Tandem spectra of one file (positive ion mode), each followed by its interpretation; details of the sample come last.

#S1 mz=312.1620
69.037; 5
69.069; 11 = C5H9+
73.029; 8 = C3H5O2+
85.028; 100 = C4H5O2+
86.034; 5
87.043; 6 = C4H7O2+
87.079; 6 = C5H11O+
91.038; 16 = C3H7O3+
97.030; 8
109.027; 9 = C6H5O2+
115.039; 4 = C5H7O3+ (C7H19NO5 lost)
127.038; 30 = C6H7O3+ (C6H19NO5 lost)
145.049; 16 = C6H9O4+ (C6H17NO4 lost)
147.047; 4
What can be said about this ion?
Likely formula C12H22O8 ([M+NH4]+, ion C12H26NO8+). RT 151 s.

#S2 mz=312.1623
69.033; 12 = C4H5O+
69.073; 8
73.027; 8 = C3H5O2+
81.031; 8
85.027; 100 = C4H5O2+
86.029; 6
87.078; 12
91.040; 6 = C3H7O3+
97.029; 23 = C5H5O2+
99.044; 8 = C5H7O2+
109.025; 6
127.038; 22 = C6H7O3+ (C6H19NO5 lost)
145.049; 18 = C6H9O4+ (C6H17NO4 lost)
147.043; 4 = C9H7O2+ (C3H19NO6 lost)
163.058; 6
Which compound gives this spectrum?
Likely formula C12H22O8 ([M+NH4]+, ion C12H26NO8+). RT 161 s.

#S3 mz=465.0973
85.028; 15 = C4H5O2+
97.026; 5 = C5H5O2+
127.037; 5
287.053; 22 = C15H11O6+ (C6H10O6 lost)
288.056; 10
303.050; 100 = C15H11O7+ (C6H10O5 lost)
304.054; 19
Identity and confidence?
Ion formula C21H21O12+; adduct and structure open. RT 338 s.

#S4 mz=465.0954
85.028; 12 = C4H5O2+
303.049; 100 = C15H11O7+ (C6H10O5 lost)
304.054; 18
Best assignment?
Ion formula C21H21O12+; adduct and structure open. Class: Flavonoids. RT 351 s.

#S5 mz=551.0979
81.034; 4 = C5H5O+
85.028; 12 = C4H5O2+
109.034; 5
127.039; 17 = C6H7O3+
145.048; 14 = C6H9O4+
159.029; 9 = C6H7O5+
177.054; 16 = C10H9O3+
231.045; 5
303.050; 100 = C15H11O7+
304.049; 16
305.059; 5
Best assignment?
Likely formula C24H22O15 ([M+H]+, ion C24H23O15+). Class: Flavonoids. RT 378 s.

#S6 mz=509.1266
85.030; 4 = C4H5O2+
97.030; 4 = C5H5O2+
127.040; 4 = C6H7O3+
145.041; 7
177.058; 4
303.051; 4 = C15H11O7+
347.077; 100 = C17H15O8+ (C6H10O5 lost)
347.292; 5
348.078; 21
349.074; 11
Identity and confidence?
Likely formula C23H24O13 ([M+H]+, ion C23H25O13+). Class: Flavonoids. RT 399 s.

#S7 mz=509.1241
85.028; 11 = C4H5O2+
97.025; 7
127.036; 5
177.050; 12
307.063; 4 = C11H15O10+
347.074; 100 = C17H15O8+ (C6H10O5 lost)
348.079; 22
Which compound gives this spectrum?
Likely formula C23H24O13 ([M+H]+, ion C23H25O13+). Class: Flavonoids. RT 399 s.

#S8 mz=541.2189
79.046; 6
93.074; 13
105.070; 7 = C8H9+
107.084; 8 = C8H11+
121.100; 100 = C9H13+
122.104; 13
123.113; 13
125.063; 12
139.114; 8
145.044; 8
149.059; 16 = C9H9O2+
149.096; 44 = C10H13O+
150.060; 8
163.041; 13 = C9H7O3+
167.072; 11 = C9H11O3+
167.106; 59 = C10H15O2+
168.082; 6
168.115; 6
169.108; 6
175.039; 7 = C10H7O3+
177.054; 55 = C10H9O3+
178.060; 17
195.067; 24 = C10H11O4+
252.150; 6
276.128; 7
293.147; 16
311.153; 27
325.144; 12
What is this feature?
Ion formula C26H37O12+; adduct and structure open. RT 411 s.

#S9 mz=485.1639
71.049; 20 = C4H7O+
85.027; 39 = C4H5O2+
87.031; 6
129.055; 28 = C6H9O3+
131.047; 13 = C9H7O+
135.082; 6 = C9H11O+
145.051; 13 = C6H9O4+
145.138; 7
147.062; 5
147.096; 5
149.065; 9
153.118; 5
177.053; 100 = C10H9O3+
178.060; 16
207.082; 6 = C15H11O+
219.175; 10 = C15H23O+
287.092; 7 = C16H15O5+ (C6H14O7 lost)
323.118; 7
339.102; 16
What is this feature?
Ion formula C22H29O12+; adduct and structure open. RT 461 s.

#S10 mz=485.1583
71.050; 15 = C4H7O+
81.081; 5
85.028; 29 = C4H5O2+
109.030; 8
129.054; 21 = C6H9O3+
131.050; 11 = C9H7O+
135.083; 4
145.027; 8 = C9H5O2+
147.070; 7
149.058; 9 = C9H9O2+
163.059; 6 = C6H11O5+
177.055; 100 = C10H9O3+
178.058; 9
191.207; 5
199.090; 4
219.175; 11 = C15H23O+
221.171; 5
233.172; 4
293.103; 10 = C15H17O6+ (C7H12O6 lost)
305.267; 5
339.116; 13
449.189; 4
What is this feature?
Ion formula C22H29O12+; adduct and structure open. RT 462 s.

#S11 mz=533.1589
119.049; 5 = C8H7O+
121.066; 7 = C8H9O+
127.037; 7
147.045; 100 = C9H7O2+
148.049; 10
151.106; 4
165.055; 9 = C9H9O3+
174.049; 6
287.056; 5 = C15H11O6+
291.083; 9
339.165; 5
395.098; 53 = C18H19O10+ (C8H10O2 lost)
396.111; 8
Annotation?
Likely formula C26H28O12 ([M+H]+, ion C26H29O12+). Class: Cinnamic acids and derivatives. RT 466 s.

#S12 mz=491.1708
81.033; 5 = C5H5O+
85.031; 5
93.069; 10 = C7H9+
97.029; 4 = C5H5O2+
109.030; 7 = C6H5O2+
121.065; 17 = C8H9O+
127.039; 8 = C6H7O3+
145.048; 9 = C6H9O4+
147.044; 18 = C9H7O2+
149.060; 100 = C9H9O2+
150.064; 12
167.070; 70 = C9H11O3+
168.072; 10
What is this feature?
Ion formula C21H31O13+; adduct and structure open. RT 493 s.

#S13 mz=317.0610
135.071; 4
149.140; 5
183.129; 4
274.049; 4
301.034; 7 = C15H9O7+ (CH4 lost)
302.039; 100
303.043; 22
317.065; 70 = C16H13O7+ precursor
Annotation?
Ion formula C16H13O7+; adduct and structure open. Class: Flavonoids. RT 521 s.

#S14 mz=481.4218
149.133; 21 = C11H17+
205.194; 100 = C15H25+
206.199; 14
223.205; 13 = C15H27O+
What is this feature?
Ion formula C30H57O4+; adduct and structure open. RT 685 s.
Candidates for C15H28O2 [2M+H]+, with the chance of each: 0.08 CC(C)(O)C1CCC2(C)CCCC(C)(O)C2C1 | 0.06 4-[2-(4-hydroxycyclohexyl)propan-2-yl]cyclohexan-1-ol, CC(C)(C1CCC(O)CC1)C1CCC(O)CC1 | 0.86 not listed

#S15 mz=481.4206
123.116; 6 = C9H15+
149.131; 18 = C11H17+
205.195; 100 = C15H25+
206.197; 15
223.203; 13 = C15H27O+
Best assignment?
Ion formula C30H57O4+; adduct and structure open. RT 686 s.
Candidates for C15H28O2 [2M+H]+, with the chance of each: 0.08 CC(C)(O)C1CCC2(C)CCCC(C)(O)C2C1 | 0.06 4-[2-(4-hydroxycyclohexyl)propan-2-yl]cyclohexan-1-ol, CC(C)(C1CCC(O)CC1)C1CCC(O)CC1 | 0.86 not listed

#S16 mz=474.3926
81.070; 16 = C6H9+
91.050; 6
101.071; 12
105.069; 8 = C8H9+
109.100; 21 = C8H13+
113.097; 6 = C7H13O+
121.098; 10
133.101; 10 = C10H13+
135.120; 8
147.117; 16 = C11H15+
159.119; 5 = C12H15+
161.132; 8 = C12H17+
163.153; 13
175.145; 10
177.162; 6 = C13H21+
187.158; 6
201.166; 14
203.179; 100 = C15H23+
204.193; 9
219.170; 20
220.204; 6 = C15H26N+
221.188; 14 = C15H25O+
237.186; 9 = C15H25O2+
What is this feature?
Ion formula C30H52NO3+; adduct and structure open. RT 1373 s.
Candidates for C30H48O3 [M+NH4]+, with the chance of each: 0.13 Betulinic Acid, C=C(C)C1CCC2(C(=O)O)CCC3(C)C(CCC4C5(C)CCC(O)C(C)(C)C5CCC43C)C12 | 0.05 Oleanolic acid, CC1(C)CCC2(C(=O)O)CCC3(C)C(=CCC4C5(C)CCC(O)C(C)(C)C5CCC43C)C2C1 | 0.82 not listed

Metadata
Organism or sample type: Eremophila ciliata
MS platform: micrOTOF-Q II
Setting: southwestern temperate
Phylogenetic clade: h
Material: leaf extract
Dataset: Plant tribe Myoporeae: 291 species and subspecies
